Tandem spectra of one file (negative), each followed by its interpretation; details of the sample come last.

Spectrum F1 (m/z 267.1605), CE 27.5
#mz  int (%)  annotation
267.1603  100  C15H23O4- precursor
139.1131  24  C9H15O-
205.1599  23  C14H21O- (loss of CH2O3)
85.0660  11  C5H9O-
223.1705  9  C14H23O2- (loss of CO2)
151.1134  4  C10H15O-
189.1291  4  C13H17O- (loss of C2H6O3)
83.0505  4  C5H7O-
249.1492  3  C15H21O3- (loss of H2O)
95.0504  3  C6H7O-
135.0818  2  C9H11O-
69.0346  2  C4H5O-
57.0345  2  C3H5O-
87.0452  2  C4H7O2-
119.0868  1  C9H11-
121.1023  1  C9H13-
123.0820  1  C8H11O-
162.1057  1
137.0975  1  C9H13O-
187.1492  1  C14H19- (loss of CH4O4)
Call: Composition C15H23O4-; not identified further. Class: Prenol lipids. (p = 1.00).

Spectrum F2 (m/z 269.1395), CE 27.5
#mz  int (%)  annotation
59.0139  100  C2H3O2-
269.1396  68  C14H21O5- precursor
209.1185  28  C12H17O3- (loss of C2H4O2)
207.1393  23  C13H19O2- (loss of CH2O3)
165.1287  16  C11H17O-
225.1497  12  C13H21O3- (loss of CO2)
251.1292  7  C14H19O4- (loss of H2O)
57.0345  4  C3H5O-
Call: Composition C14H21O5-; not identified further. (p = 1.00).

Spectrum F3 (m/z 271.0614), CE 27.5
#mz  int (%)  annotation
145.0297  100  C9H5O2-
125.0246  82  C6H5O3-
161.0609  42
119.0505  40  C8H7O-
81.0347  30  C5H5O-
271.0610  30  C15H11O5- precursor
83.0139  26  C4H3O2-
65.0033  26  C4HO-
143.0504  21  C10H7O-
117.0348  17  C8H5O-
151.0038  17
203.0719  15
185.0607  14  C12H9O2- (loss of C3H2O3)
227.0714  11  C14H11O3- (loss of CO2)
57.0346  10  C3H5O-
229.0503  9  C13H9O4- (loss of C2H2O)
243.0293  9  C13H7O5- (loss of C2H4)
187.0403  8  C11H7O3- (loss of C4H4O2)
107.0138  5
Call: Composition C15H11O5-; not identified further. (p = 1.00).

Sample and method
Species named by the depositors: Persicaria chinensis
Instrument: Q Exactive
Dataset: Reference metabolome of Persicaria chinensis, several tissues, redundant spectra removed
